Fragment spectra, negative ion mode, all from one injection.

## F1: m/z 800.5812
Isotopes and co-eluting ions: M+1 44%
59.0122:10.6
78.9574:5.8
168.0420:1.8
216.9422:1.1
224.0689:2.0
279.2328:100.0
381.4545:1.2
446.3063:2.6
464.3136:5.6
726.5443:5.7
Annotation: C44H83NO9P-; most likely C42H80NO7P as [M+CH3COO]-. No structure assigned. Class: Glycerophospholipids. It comes off at 195 s. Collision energy 32.5.
Annotated peaks: 279.2328 = C18H31O2-; 464.3136 = C23H47NO6P-; 726.5443 = C41H77NO7P- (C3H6O2 lost)

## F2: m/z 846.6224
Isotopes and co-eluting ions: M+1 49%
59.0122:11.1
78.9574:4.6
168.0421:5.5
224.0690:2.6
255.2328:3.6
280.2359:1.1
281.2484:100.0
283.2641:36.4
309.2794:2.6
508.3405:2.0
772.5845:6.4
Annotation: Lipid: PC 18:0_18:1 (C44H86NO8P, [M+CH3COO]-). It comes off at 200 s. Collision energy 32.5.
Annotated peaks: 168.0421 = C4H11NO4P-; 281.2484 = C18H33O2-; 283.2641 = C18H35O2-; 772.5845 = C43H83NO8P- (C3H6O2 lost)

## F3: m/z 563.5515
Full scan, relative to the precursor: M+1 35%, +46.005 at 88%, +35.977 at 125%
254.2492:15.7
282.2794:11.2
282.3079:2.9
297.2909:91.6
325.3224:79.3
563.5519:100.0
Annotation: Ion formula C36H71N2O2-; adduct and structure open. It comes off at 207 s. Collision energy 32.5.
Annotated peaks: 254.2492 = C16H32NO-; 282.2794 = C18H36NO-; 297.2909 = C18H37N2O-; 325.3224 = C20H41N2O-; 563.5519 = precursor

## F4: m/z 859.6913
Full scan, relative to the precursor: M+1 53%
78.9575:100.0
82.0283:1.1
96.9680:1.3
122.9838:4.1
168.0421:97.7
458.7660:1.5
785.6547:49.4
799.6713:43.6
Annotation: [M+HCOO]- of SM 42:1;O2, C47H95N2O6P (rule-based lipid annotation). It comes off at 211 s. Collision energy 32.5.
Annotated peaks: 168.0421 = C4H11NO4P-; 785.6547 = C45H90N2O6P- (C3H6O2 lost)

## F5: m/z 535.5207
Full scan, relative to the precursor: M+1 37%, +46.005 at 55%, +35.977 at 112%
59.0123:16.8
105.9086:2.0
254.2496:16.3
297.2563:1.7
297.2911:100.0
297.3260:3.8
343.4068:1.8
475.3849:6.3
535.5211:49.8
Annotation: C34H67N2O2-; most likely C34H68N2O2 as [M-H]-. No structure assigned. It comes off at 202 s. Collision energy 32.5.
Annotated peaks: 297.2911 = C18H37N2O-; 535.5211 = precursor
Candidates for C34H68N2O2 [M-H]-, with the chance of each: N-[2-(hexadecanoylamino)ethyl]hexadecanamide, CCCCCCCCCCCCCCCC(=O)NCCNC(=O)CCCCCCCCCCCCCCC (0.45); 2-hexyl-N-[2-(2-hexyldecanoylamino)ethyl]decanamide, CCCCCCCCC(CCCCCC)C(=O)NCCNC(=O)C(CCCCCC)CCCCCCCC (0.04); none of these (0.51)

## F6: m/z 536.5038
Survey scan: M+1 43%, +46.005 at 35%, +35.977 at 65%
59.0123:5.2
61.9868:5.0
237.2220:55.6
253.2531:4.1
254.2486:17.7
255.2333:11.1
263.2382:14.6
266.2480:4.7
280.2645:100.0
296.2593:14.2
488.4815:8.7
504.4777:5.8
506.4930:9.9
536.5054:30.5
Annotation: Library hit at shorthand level: Cer 34:1;O2 | C34H67NO3 | [M-H]-. It comes off at 198 s. Collision energy 32.5.
Annotated peaks: 237.2220 = C16H29O-; 254.2486 = C16H32NO-; 255.2333 = C16H31O2-; 263.2382 = C18H31O-; 280.2645 = C18H34NO-; 296.2593 = C18H34NO2-; 488.4815 = C33H62NO- (CH4O2 lost); 504.4777 = C33H62NO2- (CH4O lost); 506.4930 = C33H64NO2- (CH2O lost); 536.5054 = precursor

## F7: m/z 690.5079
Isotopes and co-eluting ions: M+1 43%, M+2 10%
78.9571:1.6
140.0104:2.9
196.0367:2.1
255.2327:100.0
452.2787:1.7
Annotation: Head-group and chain ions give phosphatidylethanolamine: PE 16:0_16:0, C37H74NO8P, [M-H]-. It comes off at 196 s. Collision energy 32.5.
Annotated peaks: 255.2327 = C16H31O2-

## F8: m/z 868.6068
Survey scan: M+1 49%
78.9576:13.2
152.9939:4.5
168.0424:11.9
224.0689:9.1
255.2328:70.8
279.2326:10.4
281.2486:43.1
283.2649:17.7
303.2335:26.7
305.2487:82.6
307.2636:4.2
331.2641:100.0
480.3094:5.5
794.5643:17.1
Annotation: C48H87NO10P-; most likely C46H84NO8P as [M+CH3COO]-. No structure assigned. Class: Glycerophospholipids. It comes off at 195 s. Collision energy 32.5.
Annotated peaks: 168.0424 = C4H11NO4P-; 224.0689 = C7H15NO5P-; 255.2328 = C16H31O2-; 279.2326 = C18H31O2-; 281.2486 = C18H33O2-; 305.2487 = C20H33O2-; 307.2636 = C20H35O2-; 331.2641 = C22H35O2-; 480.3094 = C23H47NO7P-

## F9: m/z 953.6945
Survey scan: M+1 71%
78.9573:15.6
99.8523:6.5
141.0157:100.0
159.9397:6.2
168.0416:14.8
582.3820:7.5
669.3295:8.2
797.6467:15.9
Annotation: Ion formula C51H99N2NaO10P-; adduct and structure open. This ion alone may not settle the call. It comes off at 208 s. Collision energy 32.5.
Annotated peaks: 168.0416 = C8H8O4-•

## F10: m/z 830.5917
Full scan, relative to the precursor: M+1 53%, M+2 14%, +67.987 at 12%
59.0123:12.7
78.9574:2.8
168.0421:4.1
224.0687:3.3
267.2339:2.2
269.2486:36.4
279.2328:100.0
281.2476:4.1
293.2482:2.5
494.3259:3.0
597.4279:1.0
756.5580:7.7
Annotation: [M+CH3COO]- of PC 17:0_18:2, C43H82NO8P (rule-based lipid annotation). It comes off at 194 s. Collision energy 32.5.
Annotated peaks: 168.0421 = C4H11NO4P-; 269.2486 = C17H33O2-; 279.2328 = C18H31O2-; 281.2476 = C18H33O2-

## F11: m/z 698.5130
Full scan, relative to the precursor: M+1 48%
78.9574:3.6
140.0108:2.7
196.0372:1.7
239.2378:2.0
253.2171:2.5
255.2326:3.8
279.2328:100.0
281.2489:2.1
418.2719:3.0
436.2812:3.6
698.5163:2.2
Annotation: C39H73NO7P-; most likely C39H74NO7P as [M-H]-. No structure assigned. It comes off at 196 s. Collision energy 32.5.
Annotated peaks: 279.2328 = C18H31O2-; 698.5163 = precursor

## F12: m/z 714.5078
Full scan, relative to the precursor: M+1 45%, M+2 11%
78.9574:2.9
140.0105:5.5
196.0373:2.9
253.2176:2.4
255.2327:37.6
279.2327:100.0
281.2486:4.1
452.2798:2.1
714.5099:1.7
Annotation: PE 16:0_18:2, C39H74NO8P, [M-H]-; phosphatidylethanolamine by its class-specific fragments. Chain lengths come from the fragments; sn-positions and double-bond positions are open. It comes off at 192 s. Collision energy 32.5.
Annotated peaks: 255.2327 = C16H31O2-; 279.2327 = C18H31O2-; 281.2486 = C18H33O2-; 714.5099 = precursor

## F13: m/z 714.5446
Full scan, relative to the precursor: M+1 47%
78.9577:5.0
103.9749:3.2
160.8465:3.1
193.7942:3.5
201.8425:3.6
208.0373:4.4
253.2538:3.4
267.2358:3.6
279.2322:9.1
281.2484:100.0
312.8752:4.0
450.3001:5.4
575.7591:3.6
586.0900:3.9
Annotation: C40H77NO7P-; most likely C40H78NO7P as [M-H]-. No structure assigned. It comes off at 204 s. Collision energy 32.5.
Annotated peaks: 208.0373 = C6H11NO5P-; 279.2322 = C18H31O2-; 281.2484 = C18H33O2-

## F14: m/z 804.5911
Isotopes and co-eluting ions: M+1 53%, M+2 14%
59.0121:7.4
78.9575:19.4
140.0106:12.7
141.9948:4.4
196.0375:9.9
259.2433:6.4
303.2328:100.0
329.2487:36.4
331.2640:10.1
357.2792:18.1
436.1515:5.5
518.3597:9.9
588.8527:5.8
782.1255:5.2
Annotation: C47H83NO7P-; most likely C47H84NO7P as [M-H]-. No structure assigned. Class: Glycerophospholipids. It comes off at 207 s. Collision energy 32.5.
Annotated peaks: 140.0106 = C6H4O4-•; 196.0375 = C5H11NO5P-; 259.2433 = C19H31-; 303.2328 = C20H31O2-; 329.2487 = C22H33O2-; 331.2640 = C22H35O2-; 357.2792 = C24H37O2-; 518.3597 = C27H53NO6P-

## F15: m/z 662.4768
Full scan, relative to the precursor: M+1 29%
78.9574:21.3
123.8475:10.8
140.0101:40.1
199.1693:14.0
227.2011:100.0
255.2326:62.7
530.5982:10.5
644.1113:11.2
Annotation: Lipid: PE 14:0_16:0 (C35H70NO8P, [M-H]-). It comes off at 192 s. Collision energy 32.5.
Annotated peaks: 199.1693 = C12H23O2-; 227.2011 = C14H27O2-; 255.2326 = C16H31O2-

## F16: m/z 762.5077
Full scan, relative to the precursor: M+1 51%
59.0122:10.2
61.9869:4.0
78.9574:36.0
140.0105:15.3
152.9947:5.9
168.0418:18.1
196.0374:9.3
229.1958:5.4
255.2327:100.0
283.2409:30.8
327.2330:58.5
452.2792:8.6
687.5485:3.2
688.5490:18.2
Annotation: phosphatidylethanolamine; PE 16:0_22:6; C43H74NO8P; [M-H]-. It comes off at 192 s. Collision energy 32.5.
Annotated peaks: 140.0105 = C6H4O4-•; 152.9947 = C3H6O5P-; 168.0418 = C8H8O4-•; 196.0374 = C5H11NO5P-; 229.1958 = C17H25-; 255.2327 = C16H31O2-; 327.2330 = C22H31O2-; 452.2792 = C28H38NO4-

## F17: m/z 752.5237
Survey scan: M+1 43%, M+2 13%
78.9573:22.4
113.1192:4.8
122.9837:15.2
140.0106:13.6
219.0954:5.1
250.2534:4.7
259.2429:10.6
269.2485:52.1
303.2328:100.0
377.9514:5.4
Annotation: Level 3: PE 17:0_20:4 | C42H76NO8P | [M-H]-. It comes off at 195 s. Collision energy 32.5.
Annotated peaks: 140.0106 = C6H4O4-•; 250.2534 = C17H32N-; 259.2429 = C19H31-; 269.2485 = C17H33O2-; 303.2328 = C20H31O2-

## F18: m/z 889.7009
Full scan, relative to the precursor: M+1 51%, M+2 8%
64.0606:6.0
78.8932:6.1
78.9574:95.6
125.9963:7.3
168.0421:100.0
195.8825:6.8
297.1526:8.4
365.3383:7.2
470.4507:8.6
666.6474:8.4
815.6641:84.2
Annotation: [M+CH3COO]- of SM 42:1;O3, C47H95N2O7P. It comes off at 204 s. Collision energy 32.5.
Annotated peaks: 125.9963 = CH5NO4P-; 168.0421 = C4H11NO4P-; 815.6641 = C46H92N2O7P- (C3H6O2 lost)

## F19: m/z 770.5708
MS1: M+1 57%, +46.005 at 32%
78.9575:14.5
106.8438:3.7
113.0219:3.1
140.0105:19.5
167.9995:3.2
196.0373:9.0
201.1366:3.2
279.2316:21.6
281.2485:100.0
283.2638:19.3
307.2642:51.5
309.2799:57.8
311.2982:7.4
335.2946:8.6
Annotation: [M-H]- of PE 18:1_20:1, C43H82NO8P (rule-based lipid annotation). It comes off at 203 s. Collision energy 32.5.
Annotated peaks: 140.0105 = C6H4O4-•; 196.0373 = C5H11NO5P-; 279.2316 = C18H31O2-; 281.2485 = C18H33O2-; 283.2638 = C18H35O2-; 307.2642 = C20H35O2-; 309.2799 = C20H37O2-; 335.2946 = C22H39O2-

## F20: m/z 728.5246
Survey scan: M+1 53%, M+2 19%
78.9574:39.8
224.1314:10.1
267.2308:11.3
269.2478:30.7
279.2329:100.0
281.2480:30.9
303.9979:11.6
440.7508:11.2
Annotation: C40H75NO8P-; most likely C40H76NO8P as [M-H]-. No structure assigned. It comes off at 196 s. Collision energy 32.5.
Annotated peaks: 269.2478 = C17H33O2-; 279.2329 = C18H31O2-; 281.2480 = C18H33O2-

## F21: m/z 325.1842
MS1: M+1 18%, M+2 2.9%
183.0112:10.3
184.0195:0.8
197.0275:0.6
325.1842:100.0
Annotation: C18H29O3S-; most likely C18H30O3S as [M-H]-. No structure assigned. Class: Benzene and substituted derivatives. It comes off at 191 s. Collision energy 32.5.
Annotated peaks: 183.0112 = C8H7O3S- (C10H22 lost); 197.0275 = C9H9O3S- (C9H20 lost); 325.1842 = precursor
Candidates for C18H30O3S [M-H]-, with the chance of each: 4-dodecan-3-ylbenzenesulfonic acid, CCCCCCCCCC(CC)c1ccc(S(=O)(=O)O)cc1 (0.15); 4-dodecan-6-ylbenzenesulfonic acid, CCCCCCC(CCCCC)c1ccc(S(=O)(=O)O)cc1 (0.12); 4-dodecan-2-ylbenzenesulfonic acid, CCCCCCCCCCC(C)c1ccc(S(=O)(=O)O)cc1 (0.06); Dodecylbenzenesulfonic acid, CCCCCCCCCCCCc1ccc(S(=O)(=O)O)cc1 (0.05); none of these (0.62)

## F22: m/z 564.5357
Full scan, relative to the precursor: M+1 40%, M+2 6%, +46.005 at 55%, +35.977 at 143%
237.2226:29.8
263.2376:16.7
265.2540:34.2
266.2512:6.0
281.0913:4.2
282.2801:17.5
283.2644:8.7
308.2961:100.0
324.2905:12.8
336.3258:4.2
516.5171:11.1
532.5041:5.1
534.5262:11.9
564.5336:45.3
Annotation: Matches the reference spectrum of Cer 36:1;O2: C36H71NO3, ion [M-H]-. It comes off at 204 s. Collision energy 32.5.
Annotated peaks: 237.2226 = C16H29O-; 263.2376 = C18H31O-; 265.2540 = C18H33O-; 282.2801 = C18H36NO-; 283.2644 = C18H35O2-; 308.2961 = C20H38NO-; 324.2905 = C20H38NO2-; 534.5262 = C35H68NO2- (CH2O lost); 564.5336 = precursor

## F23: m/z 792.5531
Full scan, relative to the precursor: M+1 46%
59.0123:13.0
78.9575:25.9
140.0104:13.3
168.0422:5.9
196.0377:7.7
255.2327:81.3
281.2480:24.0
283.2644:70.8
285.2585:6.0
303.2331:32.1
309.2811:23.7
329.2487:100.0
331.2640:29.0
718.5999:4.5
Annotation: Fragments are those of a phosphatidylethanolamine. Mass fits PE 40:5, C45H80NO8P, as [M-H]-. It comes off at 199 s. Collision energy 32.5.
Annotated peaks: 140.0104 = C6H4O4-•; 168.0422 = C4H11NO4P-; 196.0377 = C5H11NO5P-; 255.2327 = C16H31O2-; 281.2480 = C18H33O2-; 283.2644 = C18H35O2-; 285.2585 = C21H33-; 303.2331 = C20H31O2-; 329.2487 = C22H33O2-; 331.2640 = C22H35O2-

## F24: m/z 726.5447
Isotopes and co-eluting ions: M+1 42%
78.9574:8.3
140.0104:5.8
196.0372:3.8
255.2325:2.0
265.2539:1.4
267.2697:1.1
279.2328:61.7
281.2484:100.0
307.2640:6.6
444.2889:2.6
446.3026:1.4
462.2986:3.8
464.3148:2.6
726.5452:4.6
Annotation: C41H77NO7P-; most likely C41H78NO7P as [M-H]-. No structure assigned. Class: Glycerophospholipids. It comes off at 201 s. Collision energy 32.5.
Annotated peaks: 279.2328 = C18H31O2-; 281.2484 = C18H33O2-; 307.2640 = C20H35O2-; 726.5452 = precursor

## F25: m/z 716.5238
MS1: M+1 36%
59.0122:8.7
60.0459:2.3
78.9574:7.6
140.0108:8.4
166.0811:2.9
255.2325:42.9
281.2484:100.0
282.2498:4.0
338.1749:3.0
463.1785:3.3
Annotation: Head-group and chain ions give phosphatidylethanolamine: PE 16:0_18:1, C39H76NO8P, [M-H]-. It comes off at 201 s. Collision energy 32.5.
Annotated peaks: 140.0108 = C2H7NO4P-; 255.2325 = C16H31O2-; 281.2484 = C18H33O2-

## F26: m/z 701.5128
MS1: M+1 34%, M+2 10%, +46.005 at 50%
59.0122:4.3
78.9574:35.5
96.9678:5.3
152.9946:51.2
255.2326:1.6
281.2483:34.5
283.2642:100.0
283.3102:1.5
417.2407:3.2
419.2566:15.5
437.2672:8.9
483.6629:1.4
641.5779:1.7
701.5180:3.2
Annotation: PA 18:0_18:1, C39H75O8P, [M-H]-; phosphatidic acid by its class-specific fragments. It comes off at 192 s. Collision energy 32.5.
Annotated peaks: 152.9946 = C3H6O5P-; 281.2483 = C18H33O2-; 283.2642 = C18H35O2-; 419.2566 = C21H40O6P-; 437.2672 = C21H42O7P-; 701.5180 = precursor

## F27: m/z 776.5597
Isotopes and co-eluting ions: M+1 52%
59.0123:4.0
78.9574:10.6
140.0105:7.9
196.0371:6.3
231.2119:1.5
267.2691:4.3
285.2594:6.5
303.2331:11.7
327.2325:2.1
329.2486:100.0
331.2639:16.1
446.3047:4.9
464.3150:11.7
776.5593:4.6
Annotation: C45H79NO7P-; most likely C45H80NO7P as [M-H]-. No structure assigned. It comes off at 202 s. Collision energy 32.5.
Annotated peaks: 196.0371 = C5H11NO5P-; 267.2691 = C18H35O-; 303.2331 = C20H31O2-; 329.2486 = C22H33O2-; 331.2639 = C22H35O2-; 464.3150 = C23H47NO6P-; 776.5593 = precursor

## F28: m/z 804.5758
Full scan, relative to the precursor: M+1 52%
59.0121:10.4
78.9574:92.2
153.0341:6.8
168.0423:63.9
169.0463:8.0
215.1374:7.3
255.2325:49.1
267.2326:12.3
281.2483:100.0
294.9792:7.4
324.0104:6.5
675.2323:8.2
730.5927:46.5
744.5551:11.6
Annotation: PC 16:0_18:1, C42H82NO8P, [M+HCOO]-; phosphatidylcholine by its class-specific fragments. It comes off at 197 s. Collision energy 32.5.
Annotated peaks: 168.0423 = C4H11NO4P-; 255.2325 = C16H31O2-; 267.2326 = C17H31O2-; 281.2483 = C18H33O2-; 744.5551 = C41H79NO8P- (C2H4O2 lost)

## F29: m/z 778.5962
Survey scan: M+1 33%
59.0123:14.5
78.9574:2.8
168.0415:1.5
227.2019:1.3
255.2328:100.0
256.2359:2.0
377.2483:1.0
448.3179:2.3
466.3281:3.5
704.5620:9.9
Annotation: C42H85NO9P-; most likely C40H82NO7P as [M+CH3COO]-. No structure assigned. It comes off at 198 s. Collision energy 32.5.
Annotated peaks: 255.2328 = C16H31O2-

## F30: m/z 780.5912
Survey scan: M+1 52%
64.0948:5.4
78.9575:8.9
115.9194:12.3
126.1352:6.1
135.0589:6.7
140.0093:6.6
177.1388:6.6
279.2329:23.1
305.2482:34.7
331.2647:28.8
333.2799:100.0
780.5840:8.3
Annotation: C45H83NO7P-; most likely C45H84NO7P as [M-H]-. No structure assigned. It comes off at 209 s. Collision energy 32.5.
Annotated peaks: 279.2329 = C18H31O2-; 305.2482 = C20H33O2-; 331.2647 = C22H35O2-; 333.2799 = C22H37O2-; 780.5840 = precursor

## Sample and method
Source: Homo sapiens
Instrument: Thermo Q Exactive Orbitrap
Sample: material: whole blood; clinical group: healthy control; extract: methanol; method: reversed-phase C18, negative mode; sample source: Whole blood; chromatography: Reversed phase; Phenomenex Kinetex C18 (30 x 2.1mm,1.7um)
Title: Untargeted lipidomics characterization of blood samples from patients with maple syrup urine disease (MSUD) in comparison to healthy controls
